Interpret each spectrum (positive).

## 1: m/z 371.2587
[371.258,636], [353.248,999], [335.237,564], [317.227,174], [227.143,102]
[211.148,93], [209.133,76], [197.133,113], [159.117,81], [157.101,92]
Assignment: Ion formula C24H35O3+; adduct and structure open. Class: Steroids and steroid derivatives. (p = 1.00). Observed at 5.5 min.
Annotated peaks: 157.101 C12H13+ | 159.117 C12H15+ | 197.133 C15H17+ (loss of C9H18O3) | 209.133 C16H17+ (loss of C8H18O3) | 211.148 C16H19+ (loss of C8H16O3) | 227.143 C16H19O+ (loss of C8H16O2) | 317.227 C24H29+ (loss of 3 H2O) | 335.237 C24H31O+ (loss of 2 H2O) | 353.248 C24H33O2+ (loss of H2O) | 371.258 C24H35O3+ (precursor)

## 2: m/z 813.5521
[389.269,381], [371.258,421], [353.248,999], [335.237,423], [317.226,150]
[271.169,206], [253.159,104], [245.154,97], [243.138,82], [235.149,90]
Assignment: Ion formula C48H77O10+; adduct and structure open. Class: Steroids and steroid derivatives. (p = 1.00). Observed at 5.5 min.
Annotated peaks: 235.149 C18H19+ | 243.138 C16H19O2+ | 245.154 C16H21O2+ | 253.159 C18H21O+ | 271.169 C18H23O2+ | 317.226 C24H29+ | 335.237 C24H31O+ | 353.248 C24H33O2+ | 371.258 C24H35O3+ | 389.269 C24H37O4+

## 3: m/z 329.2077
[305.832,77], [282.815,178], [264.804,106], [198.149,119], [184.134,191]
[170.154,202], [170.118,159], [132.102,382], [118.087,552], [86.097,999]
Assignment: C16H29N2O5+; most likely C16H28N2O5 as [M+H]+. No structure assigned. Class: Carboxylic acids and derivatives. (p = 0.97). Observed at 5.5 min.
Annotated peaks: 86.097 C5H12N+ | 118.087 C5H12NO2+ | 132.102 C6H14NO2+ (loss of C10H15NO3) | 170.118 C9H16NO2+ (loss of C7H13NO3) | 170.154 C10H20NO+ (loss of C6H9NO4) | 184.134 C10H18NO2+ (loss of C6H11NO3) | 198.149 C11H20NO2+ (loss of C5H9NO3)

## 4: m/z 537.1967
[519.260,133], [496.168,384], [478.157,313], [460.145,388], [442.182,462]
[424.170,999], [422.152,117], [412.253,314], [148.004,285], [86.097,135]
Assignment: No annotation. Observed at 5.5 min.

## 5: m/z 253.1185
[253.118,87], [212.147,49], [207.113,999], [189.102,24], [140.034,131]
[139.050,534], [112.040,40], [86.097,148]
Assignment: Ion formula C12H17N2O4+; adduct and structure open. Class: Carboxylic acids and derivatives. (p = 1.00). Observed at 5.6 min.
Annotated peaks: 86.097 C5H12N+ (loss of C7H5NO4) | 139.050 C6H7N2O2+ (loss of C6H10O2) | 140.034 C6H6NO3+ (loss of C6H11NO) | 207.113 C11H15N2O2+ (loss of CH2O2) | 253.118 C12H17N2O4+ (precursor)

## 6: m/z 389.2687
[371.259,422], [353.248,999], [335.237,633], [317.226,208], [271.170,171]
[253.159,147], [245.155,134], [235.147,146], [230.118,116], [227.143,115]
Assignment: Ion formula C24H37O4+; adduct and structure open. Class: Steroids and steroid derivatives. (p = 1.00). Observed at 5.6 min.
Annotated peaks: 227.143 C16H19O+ (loss of C8H18O3) | 271.170 C18H23O2+ (loss of C6H14O2) | 317.226 C24H29+ (loss of H8O4) | 335.237 C24H31O+ (loss of 3 H2O) | 353.248 C24H33O2+ (loss of 2 H2O) | 371.259 C24H35O3+ (loss of H2O)

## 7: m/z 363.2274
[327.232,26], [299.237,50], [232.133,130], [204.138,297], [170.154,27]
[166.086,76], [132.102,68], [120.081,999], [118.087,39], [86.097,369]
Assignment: C20H31N2O4+; most likely C20H30N2O4 as [M+H]+. No structure assigned. Class: Carboxylic acids and derivatives. (p = 1.00). Observed at 5.7 min.
Annotated peaks: 86.097 C5H12N+ | 120.081 C8H10N+ | 132.102 C6H14NO2+ | 166.086 C9H12NO2+ (loss of C11H19NO2) | 204.138 C13H18NO+ (loss of C7H13NO3) | 232.133 C14H18NO2+ (loss of C6H13NO2)

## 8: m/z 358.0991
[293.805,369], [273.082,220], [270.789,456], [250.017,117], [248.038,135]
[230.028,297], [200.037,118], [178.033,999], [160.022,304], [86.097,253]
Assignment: Unassigned. Observed at 5.7 min.

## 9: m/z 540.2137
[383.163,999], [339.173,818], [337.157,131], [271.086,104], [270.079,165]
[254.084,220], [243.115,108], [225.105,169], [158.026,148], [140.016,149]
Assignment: Not annotated. Observed at 5.8 min.

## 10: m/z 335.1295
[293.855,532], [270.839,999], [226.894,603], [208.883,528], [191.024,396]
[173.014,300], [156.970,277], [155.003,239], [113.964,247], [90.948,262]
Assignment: Not annotated. Observed at 5.8 min.

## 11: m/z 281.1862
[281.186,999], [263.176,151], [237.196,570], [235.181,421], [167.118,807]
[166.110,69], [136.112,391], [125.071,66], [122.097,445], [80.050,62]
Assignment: Ion formula C15H25N2O3+; adduct and structure open. (p = 0.99). Observed at 5.8 min.
Annotated peaks: 80.050 C5H6N+ | 122.097 C8H12N+ (loss of C7H13NO3) | 125.071 C6H9N2O+ (loss of C9H16O2) | 136.112 C9H14N+ (loss of C6H11NO3) | 167.118 C9H15N2O+ (loss of C6H10O2) | 235.181 C14H23N2O+ (loss of CH2O2) | 237.196 C14H25N2O+ (loss of CO2) | 263.176 C15H23N2O2+ (loss of H2O) | 281.186 C15H25N2O3+ (precursor)

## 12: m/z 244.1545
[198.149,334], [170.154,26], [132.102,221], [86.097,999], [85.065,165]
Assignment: Ion formula C12H22NO4+; adduct and structure open. Class: Carboxylic acids and derivatives. (p = 1.00). Observed at 5.8 min.
Annotated peaks: 85.065 C5H9O+ (loss of C7H13NO3) | 86.097 C5H12N+ (loss of C7H10O4) | 132.102 C6H14NO2+ (loss of C6H8O2) | 198.149 C11H20NO2+ (loss of CH2O2)

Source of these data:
MS platform: Q Exactive
Sample: medium: iron-supplemented medium; run type: medium control; extract: PPL SPE, acidified to pH 2; method: native ESI with post-column iron addition
Title: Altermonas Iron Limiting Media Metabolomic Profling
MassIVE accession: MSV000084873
